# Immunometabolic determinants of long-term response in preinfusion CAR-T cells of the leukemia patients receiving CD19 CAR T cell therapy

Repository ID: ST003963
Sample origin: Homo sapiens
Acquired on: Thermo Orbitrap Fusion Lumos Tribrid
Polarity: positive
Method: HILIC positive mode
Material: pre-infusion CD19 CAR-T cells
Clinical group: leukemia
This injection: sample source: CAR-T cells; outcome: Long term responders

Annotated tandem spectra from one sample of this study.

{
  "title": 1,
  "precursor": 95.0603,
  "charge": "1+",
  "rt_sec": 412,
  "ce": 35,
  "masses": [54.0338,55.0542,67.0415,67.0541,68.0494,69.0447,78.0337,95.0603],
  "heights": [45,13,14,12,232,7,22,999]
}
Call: Ion formula C5H7N2+; adduct and structure open. Confidence 1.00.
Fragment ions: 95.0603 = C5H7N2+ (precursor); 78.0337 = C5H4N+ (NH3 lost); 68.0494 = C4H6N+ (HCN lost); 55.0542 = C4H7+ (CN2 lost); 54.0338 = C3H4N+ (C2H3N lost)

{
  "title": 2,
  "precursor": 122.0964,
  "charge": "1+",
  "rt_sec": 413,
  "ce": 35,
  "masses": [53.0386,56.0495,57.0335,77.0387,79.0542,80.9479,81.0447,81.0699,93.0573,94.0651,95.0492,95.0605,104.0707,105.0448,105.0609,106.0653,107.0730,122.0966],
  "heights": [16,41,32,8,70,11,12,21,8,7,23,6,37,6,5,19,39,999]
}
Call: Ion formula C8H12N+; adduct and structure open. Confidence 1.00.
Fragment ions: 122.0966 = C8H12N+ (precursor); 107.0730 = C7H9N+•; 106.0653 = C7H8N+ (CH4 lost); 94.0651 = C6H8N+ (C2H4 lost); 93.0573 = C6H7N+•; 81.0699 = C6H9+ (C2H3N lost); 79.0542 = C6H7+ (C2H5N lost); 77.0387 = C6H5+ (C2H7N lost); 56.0495 = C3H6N+ (C5H6 lost); 53.0386 = C4H5+ (C4H7N lost)

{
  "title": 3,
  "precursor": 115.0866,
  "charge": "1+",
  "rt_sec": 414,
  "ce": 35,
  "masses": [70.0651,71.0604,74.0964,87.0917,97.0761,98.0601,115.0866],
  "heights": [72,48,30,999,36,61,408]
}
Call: C5H11N2O+; most likely C5H10N2O as [M+H]+. No structure assigned. Confidence 0.97.
Candidates for C5H10N2O [M+H]+, with the chance of each: 1-piperazinecarboxaldehyde, O=CN1CCNCC1 (0.24); something else (0.76)
Fragment ions: 115.0866 = C5H11N2O+ (precursor); 98.0601 = C5H8NO+ (NH3 lost); 87.0917 = C4H11N2+ (CO lost); 71.0604 = C3H7N2+ (C2H4O lost); 70.0651 = C4H8N+ (CH3NO lost)

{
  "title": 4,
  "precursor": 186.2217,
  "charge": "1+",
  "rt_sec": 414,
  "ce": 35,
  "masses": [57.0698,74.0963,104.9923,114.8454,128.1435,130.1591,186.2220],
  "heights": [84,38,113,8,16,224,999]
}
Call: Ion formula C12H28N+; adduct and structure open. Likely class: Organonitrogen compounds. Confidence 1.00.
Fragment ions: 186.2220 = C12H28N+ (precursor); 130.1591 = C8H20N+ (C4H8 lost); 128.1435 = C8H18N+ (C4H10 lost); 74.0963 = C4H12N+; 57.0698 = C4H9+

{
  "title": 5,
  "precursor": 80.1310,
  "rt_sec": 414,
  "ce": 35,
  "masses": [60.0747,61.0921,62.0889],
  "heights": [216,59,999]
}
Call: Unassigned.

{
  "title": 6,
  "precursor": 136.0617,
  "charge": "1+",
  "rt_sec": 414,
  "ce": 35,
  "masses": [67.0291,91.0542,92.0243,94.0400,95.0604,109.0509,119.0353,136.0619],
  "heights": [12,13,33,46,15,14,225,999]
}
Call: [M+H]+, C5H5N5, Nc1ncnc2[nH]cnc12, Adenine [level 2].
Fragment ions: 136.0619 = C5H6N5+ (precursor); 119.0353 = C5H3N4+ (NH3 lost); 109.0509 = C4H5N4+ (HCN lost); 94.0400 = C4H4N3+ (CH2N2 lost); 92.0243 = C4H2N3+ (CH4N2 lost); 67.0291 = C3H3N2+ (C2H3N3 lost)

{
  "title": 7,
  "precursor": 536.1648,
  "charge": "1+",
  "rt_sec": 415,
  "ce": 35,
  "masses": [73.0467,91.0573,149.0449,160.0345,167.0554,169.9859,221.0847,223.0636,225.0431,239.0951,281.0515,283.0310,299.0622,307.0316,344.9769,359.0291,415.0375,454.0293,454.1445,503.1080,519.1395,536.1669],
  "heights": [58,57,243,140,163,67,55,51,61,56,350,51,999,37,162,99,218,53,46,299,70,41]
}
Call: No confident match or formula.

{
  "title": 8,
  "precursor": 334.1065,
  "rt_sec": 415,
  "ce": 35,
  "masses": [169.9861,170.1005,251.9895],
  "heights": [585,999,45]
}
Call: No annotation.

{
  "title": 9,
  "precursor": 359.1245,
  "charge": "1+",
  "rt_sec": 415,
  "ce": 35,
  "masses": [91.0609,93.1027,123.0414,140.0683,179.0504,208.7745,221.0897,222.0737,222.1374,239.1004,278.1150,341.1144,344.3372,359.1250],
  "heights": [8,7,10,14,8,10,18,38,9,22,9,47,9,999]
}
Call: No annotation.

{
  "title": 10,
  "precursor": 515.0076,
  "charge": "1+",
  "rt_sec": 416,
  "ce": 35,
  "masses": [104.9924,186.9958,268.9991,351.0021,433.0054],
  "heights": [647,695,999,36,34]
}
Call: No annotation.

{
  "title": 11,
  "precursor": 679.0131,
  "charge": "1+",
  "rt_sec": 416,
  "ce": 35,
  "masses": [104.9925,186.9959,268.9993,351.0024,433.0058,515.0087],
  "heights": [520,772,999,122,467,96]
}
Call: Unassigned.

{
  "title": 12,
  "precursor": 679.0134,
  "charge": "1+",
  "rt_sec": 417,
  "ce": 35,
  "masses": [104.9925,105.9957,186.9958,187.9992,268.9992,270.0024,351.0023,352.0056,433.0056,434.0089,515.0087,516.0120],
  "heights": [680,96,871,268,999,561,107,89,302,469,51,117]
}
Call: No annotation.

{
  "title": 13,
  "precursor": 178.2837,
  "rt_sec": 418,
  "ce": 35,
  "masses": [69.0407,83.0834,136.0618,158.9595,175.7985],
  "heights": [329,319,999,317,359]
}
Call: No confident match or formula.

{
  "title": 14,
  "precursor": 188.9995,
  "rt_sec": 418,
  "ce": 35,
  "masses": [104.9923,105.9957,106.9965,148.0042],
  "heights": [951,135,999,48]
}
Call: Unassigned.

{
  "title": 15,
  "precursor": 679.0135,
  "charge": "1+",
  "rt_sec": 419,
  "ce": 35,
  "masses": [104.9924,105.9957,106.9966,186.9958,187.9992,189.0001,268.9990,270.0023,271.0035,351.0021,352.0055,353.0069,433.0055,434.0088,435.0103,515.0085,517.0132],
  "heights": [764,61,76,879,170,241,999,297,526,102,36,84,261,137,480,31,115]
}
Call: No annotation.

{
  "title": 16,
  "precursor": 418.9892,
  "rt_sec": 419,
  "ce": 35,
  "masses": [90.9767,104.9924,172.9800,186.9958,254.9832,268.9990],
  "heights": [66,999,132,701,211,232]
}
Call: No confident match or formula.

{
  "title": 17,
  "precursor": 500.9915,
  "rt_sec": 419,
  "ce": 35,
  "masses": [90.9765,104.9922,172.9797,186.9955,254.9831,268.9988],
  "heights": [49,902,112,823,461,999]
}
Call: No annotation.

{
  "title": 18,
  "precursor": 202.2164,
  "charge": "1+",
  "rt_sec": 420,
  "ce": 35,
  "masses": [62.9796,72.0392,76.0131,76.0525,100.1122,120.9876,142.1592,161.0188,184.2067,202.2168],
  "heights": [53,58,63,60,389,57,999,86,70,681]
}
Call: C12H28NO+; most likely C12H27NO as [M+H]+. No structure assigned. Confidence 0.93.
Candidates for C12H27NO [M+H]+, with the chance of each: 4-(dibutylamino)butan-2-ol, CCCCN(CCCC)CCC(C)O (in silico) (0.11); something else (0.89)
Fragment ions: 202.2168 = C12H28NO+ (precursor); 184.2067 = C12H26N+ (H2O lost); 142.1592 = C9H20N+ (C3H8O lost); 100.1122 = C6H14N+

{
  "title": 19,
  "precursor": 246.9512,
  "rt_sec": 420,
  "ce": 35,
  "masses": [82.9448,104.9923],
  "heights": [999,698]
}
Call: Unknown.

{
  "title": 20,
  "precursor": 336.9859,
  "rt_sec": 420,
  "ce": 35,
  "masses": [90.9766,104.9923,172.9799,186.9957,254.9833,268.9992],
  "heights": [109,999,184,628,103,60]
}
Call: Not annotated.

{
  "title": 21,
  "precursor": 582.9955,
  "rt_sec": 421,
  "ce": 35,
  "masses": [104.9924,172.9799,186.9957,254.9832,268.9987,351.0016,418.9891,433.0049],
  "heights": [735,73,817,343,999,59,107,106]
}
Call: Unknown.

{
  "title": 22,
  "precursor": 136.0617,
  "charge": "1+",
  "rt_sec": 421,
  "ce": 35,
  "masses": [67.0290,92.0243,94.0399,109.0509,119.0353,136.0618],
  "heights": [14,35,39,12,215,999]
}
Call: Level 2: Adenine | C5H5N5 | [M+H]+ | c1(N)ncnc2[nH]cnc12.
Fragment ions: 136.0618 = C5H6N5+ (precursor); 119.0353 = C5H3N4+ (NH3 lost); 109.0509 = C4H5N4+ (HCN lost); 94.0399 = C4H4N3+ (CH2N2 lost); 92.0243 = C4H2N3+ (CH4N2 lost); 67.0290 = C3H3N2+ (C2H3N3 lost)

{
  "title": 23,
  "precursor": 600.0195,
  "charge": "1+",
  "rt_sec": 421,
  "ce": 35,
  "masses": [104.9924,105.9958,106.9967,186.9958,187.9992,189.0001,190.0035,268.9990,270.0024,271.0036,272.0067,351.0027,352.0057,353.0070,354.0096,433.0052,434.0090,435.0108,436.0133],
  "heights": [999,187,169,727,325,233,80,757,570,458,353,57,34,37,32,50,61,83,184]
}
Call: Not annotated.

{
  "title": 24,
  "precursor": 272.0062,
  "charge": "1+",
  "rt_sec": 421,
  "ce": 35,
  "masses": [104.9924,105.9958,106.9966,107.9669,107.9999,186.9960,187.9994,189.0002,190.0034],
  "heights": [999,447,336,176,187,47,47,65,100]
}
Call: Not annotated.

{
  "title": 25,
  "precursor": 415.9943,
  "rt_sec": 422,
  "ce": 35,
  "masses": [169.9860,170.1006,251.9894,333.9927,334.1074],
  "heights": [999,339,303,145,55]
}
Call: Not annotated.
